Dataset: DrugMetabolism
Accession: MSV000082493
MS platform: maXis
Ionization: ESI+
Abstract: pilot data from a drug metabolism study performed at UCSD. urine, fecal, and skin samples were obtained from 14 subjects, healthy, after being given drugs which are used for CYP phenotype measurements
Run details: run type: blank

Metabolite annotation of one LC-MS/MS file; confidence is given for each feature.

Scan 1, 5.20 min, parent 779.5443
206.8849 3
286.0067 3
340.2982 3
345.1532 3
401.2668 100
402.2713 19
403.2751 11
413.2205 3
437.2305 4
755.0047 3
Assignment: Ion formula C46H76NaO8+; adduct and structure open.

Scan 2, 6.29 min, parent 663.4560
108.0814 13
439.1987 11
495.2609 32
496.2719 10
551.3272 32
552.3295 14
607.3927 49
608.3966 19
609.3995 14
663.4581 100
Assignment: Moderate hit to Tris(2,4-di-tert-butylphenyl)phosphate, CC(C)(C)c1ccc(OP(=O)(Oc2ccc(C(C)(C)C)cc2C(C)(C)C)Oc2ccc(C(C)(C)C)cc2C(C)(C)C)c(C(C)(C)C)c1; C42H63O4P as [M+H]+. The formula is firmer than the structure.
Peak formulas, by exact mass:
  551.3272 = C34H48O4P+ (loss of C8H16)
  607.3927 = C38H56O4P+ (loss of C4H8)
  663.4581 = C42H64O4P+ precursor

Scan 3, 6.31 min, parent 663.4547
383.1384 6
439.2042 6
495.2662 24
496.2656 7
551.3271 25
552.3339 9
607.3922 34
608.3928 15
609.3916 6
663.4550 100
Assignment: Formula C42H63O4P, ion [M+H]+. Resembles Tris(2,4-di-tert-butylphenyl)phosphate (CC(C)(C)c1ccc(OP(=O)(Oc2ccc(C(C)(C)C)cc2C(C)(C)C)Oc2ccc(C(C)(C)C)cc2C(C)(C)C)c(C(C)(C)C)c1) but not peak for peak; possibly an isomer.
Peak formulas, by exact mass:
  383.1384 = C22H24O4P+
  439.2042 = C26H32O4P+
  495.2662 = C30H40O4P+ (loss of C12H24)
  551.3271 = C34H48O4P+ (loss of C8H16)
  607.3922 = C38H56O4P+ (loss of C4H8)
  663.4550 = C42H64O4P+ precursor

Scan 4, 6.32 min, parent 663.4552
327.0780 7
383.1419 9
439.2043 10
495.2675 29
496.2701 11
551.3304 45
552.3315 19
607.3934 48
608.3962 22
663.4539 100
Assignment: [M+H]+, C42H63O4P, CC(C)(C)c1ccc(OP(=O)(Oc2ccc(C(C)(C)C)cc2C(C)(C)C)Oc2ccc(C(C)(C)C)cc2C(C)(C)C)c(C(C)(C)C)c1, Tris(2,4-di-tert-butylphenyl)phosphate [level 2].
Peak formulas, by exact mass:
  383.1419 = C22H24O4P+
  439.2043 = C26H32O4P+
  495.2675 = C30H40O4P+ (loss of C12H24)
  551.3304 = C34H48O4P+ (loss of C8H16)
  607.3934 = C38H56O4P+ (loss of C4H8)
  663.4539 = C42H64O4P+ precursor
